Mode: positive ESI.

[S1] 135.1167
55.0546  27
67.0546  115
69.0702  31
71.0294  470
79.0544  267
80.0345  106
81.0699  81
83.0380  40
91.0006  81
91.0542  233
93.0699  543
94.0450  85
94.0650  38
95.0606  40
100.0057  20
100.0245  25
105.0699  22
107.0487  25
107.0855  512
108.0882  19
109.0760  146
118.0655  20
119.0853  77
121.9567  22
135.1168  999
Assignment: Composition C10H15+; not identified further. (p = 0.99). Retention time: 6.4 min.
Fragment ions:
  135.1168 = C10H15+ precursor
  119.0853 = C9H11+ (CH4 lost)
  107.0855 = C8H11+ (C2H4 lost)
  105.0699 = C8H9+ (C2H6 lost)
  93.0699 = C7H9+ (C3H6 lost)
  91.0542 = C7H7+ (C3H8 lost)
  81.0699 = C6H9+ (C4H6 lost)
  79.0544 = C6H7+ (C4H8 lost)
  69.0702 = C5H9+ (C5H6 lost)
  67.0546 = C5H7+ (C5H8 lost)
  55.0546 = C4H7+ (C6H8 lost)

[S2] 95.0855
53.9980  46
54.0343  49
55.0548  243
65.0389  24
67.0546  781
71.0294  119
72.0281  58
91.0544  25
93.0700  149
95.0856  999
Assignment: Composition C7H11+; not identified further. (p = 1.00). Retention time: 6.3 min.
Fragment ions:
  95.0856 = C7H11+ precursor
  67.0546 = C5H7+ (C2H4 lost)
  55.0548 = C4H7+ (C3H4 lost)

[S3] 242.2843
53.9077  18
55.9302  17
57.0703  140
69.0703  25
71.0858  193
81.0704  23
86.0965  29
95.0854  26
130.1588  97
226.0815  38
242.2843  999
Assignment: Composition C16H36N+; not identified further. (p = 1.00). Retention time: 6.1 min.
Fragment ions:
  242.2843 = C16H36N+ precursor
  130.1588 = C8H20N+
  86.0965 = C5H12N+
  71.0858 = C5H11+
  69.0703 = C5H9+
  57.0703 = C4H9+

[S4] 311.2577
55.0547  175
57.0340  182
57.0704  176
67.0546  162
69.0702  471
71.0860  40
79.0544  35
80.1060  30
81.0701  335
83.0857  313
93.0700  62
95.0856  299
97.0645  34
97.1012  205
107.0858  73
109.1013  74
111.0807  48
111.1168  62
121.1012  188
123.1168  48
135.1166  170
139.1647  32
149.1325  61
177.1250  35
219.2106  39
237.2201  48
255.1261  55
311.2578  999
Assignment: Composition C19H35O3+; not identified further. Likely class: Glycerolipids. (p = 1.00). Retention time: 6.6 min.
Fragment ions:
  311.2578 = C19H35O3+ precursor
  219.2106 = C16H27+ (C3H8O3 lost)
  149.1325 = C11H17+
  135.1166 = C10H15+
  123.1168 = C9H15+
  121.1012 = C9H13+
  111.1168 = C8H15+
  111.0807 = C7H11O+
  109.1013 = C8H13+
  107.0858 = C8H11+
  97.1012 = C7H13+
  97.0645 = C6H9O+
  95.0856 = C7H11+
  93.0700 = C7H9+
  83.0857 = C6H11+
  81.0701 = C6H9+
  79.0544 = C6H7+
  71.0860 = C5H11+
  69.0702 = C5H9+
  67.0546 = C5H7+
  57.0704 = C4H9+
  57.0340 = C3H5O+
  55.0547 = C4H7+

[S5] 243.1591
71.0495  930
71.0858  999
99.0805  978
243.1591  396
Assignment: Composition C13H23O4+; not identified further. (p = 1.00). Retention time: 6.3 min.
Fragment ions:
  243.1591 = C13H23O4+ precursor
  99.0805 = C6H11O+
  71.0858 = C5H11+
  71.0495 = C4H7O+
Chance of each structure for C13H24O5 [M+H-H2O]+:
  (3-butanoyloxy-2-hydroxypropyl) hexanoate, CCCCCC(=O)OCC(O)COC(=O)CCC 12%
  (1-butanoyloxy-3-hydroxypropan-2-yl) hexanoate, CCCCCC(=O)OC(CO)COC(=O)CCC (in silico) 4%
  not listed 84%

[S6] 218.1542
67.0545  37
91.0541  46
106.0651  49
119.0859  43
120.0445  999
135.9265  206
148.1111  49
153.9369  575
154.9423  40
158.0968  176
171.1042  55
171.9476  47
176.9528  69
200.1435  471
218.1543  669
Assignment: Composition C14H20NO+; not identified further. (p = 0.99). Retention time: 6.5 min.
Fragment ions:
  218.1543 = C14H20NO+ precursor
  200.1435 = C14H18N+ (H2O lost)
  158.0968 = C11H12N+ (C3H8O lost)
  120.0445 = C7H6NO+ (C7H14 lost)
  119.0859 = C9H11+ (C5H9NO lost)
  106.0651 = C7H8N+
  91.0541 = C7H7+

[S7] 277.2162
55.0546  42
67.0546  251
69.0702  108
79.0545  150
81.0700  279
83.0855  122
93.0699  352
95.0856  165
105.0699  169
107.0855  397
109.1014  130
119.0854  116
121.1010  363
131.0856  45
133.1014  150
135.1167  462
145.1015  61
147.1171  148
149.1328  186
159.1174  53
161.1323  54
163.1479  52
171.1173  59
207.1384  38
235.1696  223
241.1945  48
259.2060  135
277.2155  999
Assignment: Composition C18H29O2+; not identified further. (p = 1.00). Retention time: 6.2 min.
Fragment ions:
  277.2155 = C18H29O2+ precursor
  259.2060 = C18H27O+ (H2O lost)
  241.1945 = C18H25+ (2 H2O lost)
  235.1696 = C15H23O2+ (C3H6 lost)
  207.1384 = C13H19O2+ (C5H10 lost)
  163.1479 = C12H19+
  161.1323 = C12H17+
  159.1174 = C12H15+
  149.1328 = C11H17+
  147.1171 = C11H15+
  145.1015 = C11H13+
  135.1167 = C10H15+
  133.1014 = C10H13+
  131.0856 = C10H11+
  121.1010 = C9H13+
  119.0854 = C9H11+
  109.1014 = C8H13+
  107.0855 = C8H11+
  105.0699 = C8H9+
  95.0856 = C7H11+
  93.0699 = C7H9+
  83.0855 = C6H11+
  81.0700 = C6H9+
  79.0545 = C6H7+
  69.0702 = C5H9+
  67.0546 = C5H7+
  55.0546 = C4H7+

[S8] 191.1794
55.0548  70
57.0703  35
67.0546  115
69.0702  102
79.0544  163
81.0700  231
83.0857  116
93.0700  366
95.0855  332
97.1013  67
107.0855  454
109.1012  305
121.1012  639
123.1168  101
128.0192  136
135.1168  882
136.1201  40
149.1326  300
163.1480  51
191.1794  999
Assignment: Composition C14H23+; not identified further. (p = 1.00). Retention time: 6.4 min.
Fragment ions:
  191.1794 = C14H23+ precursor
  163.1480 = C12H19+ (C2H4 lost)
  149.1326 = C11H17+ (C3H6 lost)
  135.1168 = C10H15+ (C4H8 lost)
  123.1168 = C9H15+ (C5H8 lost)
  121.1012 = C9H13+ (C5H10 lost)
  109.1012 = C8H13+ (C6H10 lost)
  107.0855 = C8H11+ (C6H12 lost)
  97.1013 = C7H13+ (C7H10 lost)
  95.0855 = C7H11+ (C7H12 lost)
  93.0700 = C7H9+ (C7H14 lost)
  83.0857 = C6H11+
  81.0700 = C6H9+
  79.0544 = C6H7+
  69.0702 = C5H9+
  67.0546 = C5H7+
  55.0548 = C4H7+

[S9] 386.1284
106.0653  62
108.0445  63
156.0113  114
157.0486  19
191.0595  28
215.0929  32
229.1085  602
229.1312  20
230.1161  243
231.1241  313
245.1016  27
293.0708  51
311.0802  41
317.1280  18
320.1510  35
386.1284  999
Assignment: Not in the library, but it fragments like Sulfapyrazole (Cc1cc(NS(=O)(=O)c2ccc(N)cc2)n(-c2ccccc2)n1) offset by +57.0215 = +C2H3NO. 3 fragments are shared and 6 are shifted. Ion C18H20N5O3S+, neutral C18H19N5O3S. The formula is firmer than the structure. Retention time: 6.2 min.
Fragment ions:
  386.1284 = C18H20N5O3S+ precursor
  293.0708 = C12H13N4O3S+ (C6H7N lost)
  231.1241 = C12H15N4O+
  230.1161 = C12H14N4O+•
  229.1085 = C12H13N4O+
  215.0929 = C11H11N4O+
  156.0113 = C6H6NO2S+
  108.0445 = C6H6NO+
  106.0653 = C7H8N+

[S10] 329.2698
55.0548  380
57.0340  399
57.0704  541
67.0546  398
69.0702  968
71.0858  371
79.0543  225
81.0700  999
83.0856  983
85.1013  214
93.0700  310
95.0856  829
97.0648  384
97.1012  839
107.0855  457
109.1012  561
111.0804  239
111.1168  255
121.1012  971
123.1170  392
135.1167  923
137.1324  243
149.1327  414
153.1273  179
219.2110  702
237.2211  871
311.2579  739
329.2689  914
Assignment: Lipid MG 16:1 (C19H36O4, [M+H]+); chains and positions are not fixed. (p = 0.98). Retention time: 6.6 min.
Fragment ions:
  329.2689 = C19H37O4+ precursor
  311.2579 = C19H35O3+ (H2O lost)
  237.2211 = C16H29O+ (C3H8O3 lost)
  219.2110 = C16H27+
  153.1273 = C10H17O+
  149.1327 = C11H17+
  137.1324 = C10H17+
  135.1167 = C10H15+
  123.1170 = C9H15+
  121.1012 = C9H13+
  111.1168 = C8H15+
  111.0804 = C7H11O+
  109.1012 = C8H13+
  107.0855 = C8H11+
  97.1012 = C7H13+
  97.0648 = C6H9O+
  95.0856 = C7H11+
  93.0700 = C7H9+
  85.1013 = C6H13+
  83.0856 = C6H11+
  81.0700 = C6H9+
  79.0543 = C6H7+
  71.0858 = C5H11+
  69.0702 = C5H9+
  67.0546 = C5H7+
  57.0704 = C4H9+
  57.0340 = C3H5O+
  55.0548 = C4H7+

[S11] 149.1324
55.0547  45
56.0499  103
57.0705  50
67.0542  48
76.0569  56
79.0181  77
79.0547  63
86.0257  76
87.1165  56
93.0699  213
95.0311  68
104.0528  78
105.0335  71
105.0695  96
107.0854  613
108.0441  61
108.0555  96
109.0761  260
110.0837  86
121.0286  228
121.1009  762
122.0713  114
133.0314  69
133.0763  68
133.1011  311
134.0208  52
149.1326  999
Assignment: Composition C11H17+; not identified further. (p = 1.00). Retention time: 6.5 min.
Fragment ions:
  149.1326 = C11H17+ precursor
  133.1011 = C10H13+ (CH4 lost)
  121.1009 = C9H13+ (C2H4 lost)
  107.0854 = C8H11+ (C3H6 lost)
  105.0695 = C8H9+ (C3H8 lost)
  93.0699 = C7H9+ (C4H8 lost)
  79.0547 = C6H7+ (C5H10 lost)
  67.0542 = C5H7+ (C6H10 lost)
  57.0705 = C4H9+ (C7H8 lost)
  55.0547 = C4H7+ (C7H10 lost)

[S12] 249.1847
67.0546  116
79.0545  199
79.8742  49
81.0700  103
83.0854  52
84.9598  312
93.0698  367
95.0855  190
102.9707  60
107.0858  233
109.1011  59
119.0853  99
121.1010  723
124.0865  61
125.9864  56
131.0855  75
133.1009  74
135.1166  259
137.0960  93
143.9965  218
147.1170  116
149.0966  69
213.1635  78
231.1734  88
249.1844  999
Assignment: Composition C16H25O2+; not identified further. (p = 1.00). Retention time: 6.6 min.
Fragment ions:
  249.1844 = C16H25O2+ precursor
  213.1635 = C16H21+ (2 H2O lost)
  149.0966 = C10H13O+
  147.1170 = C11H15+
  137.0960 = C9H13O+
  135.1166 = C10H15+
  133.1009 = C10H13+
  131.0855 = C10H11+
  121.1010 = C9H13+
  119.0853 = C9H11+
  109.1011 = C8H13+
  107.0858 = C8H11+
  95.0855 = C7H11+
  93.0698 = C7H9+
  83.0854 = C6H11+
  81.0700 = C6H9+
  79.0545 = C6H7+
  67.0546 = C5H7+

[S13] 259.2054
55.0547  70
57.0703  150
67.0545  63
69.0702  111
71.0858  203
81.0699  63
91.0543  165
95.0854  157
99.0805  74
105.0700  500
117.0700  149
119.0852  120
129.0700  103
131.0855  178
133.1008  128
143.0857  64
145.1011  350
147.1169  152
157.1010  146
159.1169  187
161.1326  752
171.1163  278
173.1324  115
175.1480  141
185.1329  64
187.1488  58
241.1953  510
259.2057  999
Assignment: Composition C18H27O+; not identified further. Likely class: Fatty Acyls. (p = 1.00). Retention time: 6.3 min.
Fragment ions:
  259.2057 = C18H27O+ precursor
  241.1953 = C18H25+ (H2O lost)
  187.1488 = C14H19+ (C4H8O lost)
  185.1329 = C14H17+ (C4H10O lost)
  175.1480 = C13H19+ (C5H8O lost)
  173.1324 = C13H17+ (C5H10O lost)
  171.1163 = C13H15+ (C5H12O lost)
  161.1326 = C12H17+ (C6H10O lost)
  159.1169 = C12H15+
  157.1010 = C12H13+
  147.1169 = C11H15+
  145.1011 = C11H13+
  143.0857 = C11H11+
  133.1008 = C10H13+
  131.0855 = C10H11+
  129.0700 = C10H9+
  119.0852 = C9H11+
  117.0700 = C9H9+
  105.0700 = C8H9+
  99.0805 = C6H11O+
  95.0854 = C7H11+
  91.0543 = C7H7+
  81.0699 = C6H9+
  71.0858 = C5H11+
  69.0702 = C5H9+
  67.0545 = C5H7+
  57.0703 = C4H9+
  55.0547 = C4H7+

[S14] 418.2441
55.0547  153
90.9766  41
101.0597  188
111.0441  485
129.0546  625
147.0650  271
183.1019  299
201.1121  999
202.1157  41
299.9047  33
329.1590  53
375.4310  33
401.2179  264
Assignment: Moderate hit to (AA-BD)2 cylic, O=C1CCCCC(=O)OCCCCOC(=O)CCCCC(=O)OCCCCO1; C20H32O8 as [M+NH4]+. The formula is firmer than the structure. Retention time: 6.5 min.
Fragment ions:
  401.2179 = C20H33O8+ (NH3 lost)
  201.1121 = C10H17O4+
  183.1019 = C10H15O3+
  147.0650 = C6H11O4+
  129.0546 = C6H9O3+
  111.0441 = C6H7O2+
  101.0597 = C5H9O2+
  55.0547 = C4H7+

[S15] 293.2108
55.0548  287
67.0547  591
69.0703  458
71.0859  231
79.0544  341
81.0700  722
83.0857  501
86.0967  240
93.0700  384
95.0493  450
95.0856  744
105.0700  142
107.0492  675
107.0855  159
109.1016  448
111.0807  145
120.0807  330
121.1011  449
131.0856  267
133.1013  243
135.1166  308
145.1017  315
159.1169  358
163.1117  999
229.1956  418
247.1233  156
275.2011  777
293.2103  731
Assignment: Precursor ion composition C18H29O3+; no structure assigned. Retention time: 6.3 min.
Fragment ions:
  293.2103 = C18H29O3+ precursor
  275.2011 = C18H27O2+ (H2O lost)
  229.1956 = C17H25+ (CH2O2 + H2O lost)
  163.1117 = C11H15O+
  159.1169 = C12H15+
  145.1017 = C11H13+
  135.1166 = C10H15+
  133.1013 = C10H13+
  131.0856 = C10H11+
  121.1011 = C9H13+
  111.0807 = C7H11O+
  109.1016 = C8H13+
  107.0855 = C8H11+
  107.0492 = C7H7O+
  105.0700 = C8H9+
  95.0856 = C7H11+
  95.0493 = C6H7O+
  93.0700 = C7H9+
  83.0857 = C6H11+
  81.0700 = C6H9+
  79.0544 = C6H7+
  71.0859 = C5H11+
  69.0703 = C5H9+
  67.0547 = C5H7+
  55.0548 = C4H7+

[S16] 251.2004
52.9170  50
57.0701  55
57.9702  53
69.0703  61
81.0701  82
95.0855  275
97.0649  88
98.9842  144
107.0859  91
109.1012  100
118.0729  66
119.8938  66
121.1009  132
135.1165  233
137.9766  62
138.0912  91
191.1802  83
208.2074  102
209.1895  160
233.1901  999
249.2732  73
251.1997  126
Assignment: Likely formula C16H26O2 ([M+H]+, ion C16H27O2+). (p = 0.74). Retention time: 6.4 min.
Fragment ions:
  251.1997 = C16H27O2+ precursor
  233.1901 = C16H25O+ (H2O lost)
  209.1895 = C14H25O+ (C2H2O lost)
  191.1802 = C14H23+ (C2H4O2 lost)
  135.1165 = C10H15+
  121.1009 = C9H13+
  109.1012 = C8H13+
  107.0859 = C8H11+
  97.0649 = C6H9O+
  95.0855 = C7H11+
  81.0701 = C6H9+
  69.0703 = C5H9+
  57.0701 = C4H9+
Chance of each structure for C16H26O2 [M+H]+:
  Sclareolide, CC1(C)CCCC2(C)C1CCC1(C)OC(=O)CC12 15%
  not listed 85%

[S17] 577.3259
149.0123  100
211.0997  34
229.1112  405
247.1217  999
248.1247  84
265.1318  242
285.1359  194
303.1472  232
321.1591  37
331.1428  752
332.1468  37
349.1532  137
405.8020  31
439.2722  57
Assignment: No annotation. Retention time: 6.4 min.

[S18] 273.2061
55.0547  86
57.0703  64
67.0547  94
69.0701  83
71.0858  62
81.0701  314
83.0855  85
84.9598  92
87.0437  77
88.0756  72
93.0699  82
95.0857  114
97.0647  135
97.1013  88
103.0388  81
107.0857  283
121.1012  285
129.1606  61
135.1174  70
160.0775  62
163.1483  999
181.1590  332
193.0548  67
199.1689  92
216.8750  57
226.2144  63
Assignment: Composition C15H29O4+; not identified further. (p = 1.00). Retention time: 6.7 min.
Fragment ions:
  199.1689 = C12H23O2+ (C3H6O2 lost)
  181.1590 = C12H21O+ (C3H8O3 lost)
  163.1483 = C12H19+
  135.1174 = C10H15+
  121.1012 = C9H13+
  107.0857 = C8H11+
  103.0388 = C4H7O3+
  97.1013 = C7H13+
  97.0647 = C6H9O+
  95.0857 = C7H11+
  93.0699 = C7H9+
  87.0437 = C4H7O2+
  83.0855 = C6H11+
  81.0701 = C6H9+
  71.0858 = C5H11+
  69.0701 = C5H9+
  67.0547 = C5H7+
  57.0703 = C4H9+
  55.0547 = C4H7+

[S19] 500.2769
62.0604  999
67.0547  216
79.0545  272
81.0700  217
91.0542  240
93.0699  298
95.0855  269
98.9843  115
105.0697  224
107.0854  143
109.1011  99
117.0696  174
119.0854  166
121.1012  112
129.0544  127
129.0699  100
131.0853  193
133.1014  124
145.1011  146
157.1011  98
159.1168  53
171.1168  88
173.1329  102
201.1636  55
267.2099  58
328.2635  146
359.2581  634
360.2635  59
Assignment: Level 3: LPE 20:5 | C25H42NO7P | [M+H]+. Retention time: 6.6 min.
Fragment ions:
  359.2581 = C23H35O3+
  328.2635 = C22H34NO+
  267.2099 = C20H27+
  201.1636 = C15H21+
  173.1329 = C13H17+
  171.1168 = C13H15+
  159.1168 = C12H15+
  157.1011 = C12H13+
  145.1011 = C11H13+
  133.1014 = C10H13+
  131.0853 = C10H11+
  129.0699 = C10H9+
  129.0544 = C6H9O3+
  121.1012 = C9H13+
  119.0854 = C9H11+
  117.0696 = C9H9+
  109.1011 = C8H13+
  107.0854 = C8H11+
  105.0697 = C8H9+
  98.9843 = H4O4P+
  95.0855 = C7H11+
  93.0699 = C7H9+
  91.0542 = C7H7+
  81.0700 = C6H9+
  79.0545 = C6H7+
  67.0547 = C5H7+
  62.0604 = C2H8NO+

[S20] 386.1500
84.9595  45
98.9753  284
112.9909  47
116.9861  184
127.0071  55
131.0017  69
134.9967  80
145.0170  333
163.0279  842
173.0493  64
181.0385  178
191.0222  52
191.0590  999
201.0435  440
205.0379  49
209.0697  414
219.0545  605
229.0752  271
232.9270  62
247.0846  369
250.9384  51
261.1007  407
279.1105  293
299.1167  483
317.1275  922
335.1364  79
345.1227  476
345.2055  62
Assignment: Unassigned. Retention time: 6.3 min.

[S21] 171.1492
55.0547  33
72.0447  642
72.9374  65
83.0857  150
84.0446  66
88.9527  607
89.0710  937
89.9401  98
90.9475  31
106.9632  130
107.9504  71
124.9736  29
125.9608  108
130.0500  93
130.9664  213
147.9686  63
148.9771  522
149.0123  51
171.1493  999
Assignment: Composition C9H19N2O+; not identified further. (p = 0.96). Retention time: 6.5 min.
Fragment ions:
  171.1493 = C9H19N2O+ precursor
  89.0710 = C3H9N2O+ (C6H10 lost)
  84.0446 = C4H6NO+ (C5H13N lost)
  83.0857 = C6H11+ (C3H8N2O lost)
  72.0447 = C3H6NO+ (C6H13N lost)
Chance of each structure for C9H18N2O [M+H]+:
  3-Cyclohexyl-1,1-dimethylurea, CN(C)C(=O)NC1CCCCC1 38%
  not listed 62%

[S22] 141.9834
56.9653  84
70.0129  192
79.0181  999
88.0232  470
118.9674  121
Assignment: No confident match or formula. Retention time: 6.6 min.

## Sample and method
Species: Escherichia coli
Acquired on: Q Exactive
Preparation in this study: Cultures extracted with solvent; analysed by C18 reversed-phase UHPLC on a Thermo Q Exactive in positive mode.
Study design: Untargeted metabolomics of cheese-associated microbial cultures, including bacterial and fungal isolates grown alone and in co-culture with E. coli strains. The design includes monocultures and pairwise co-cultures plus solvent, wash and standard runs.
Method: C18 RP-UHPLC positive, Q Exactive
Project: cheese cultures - Jan 2018
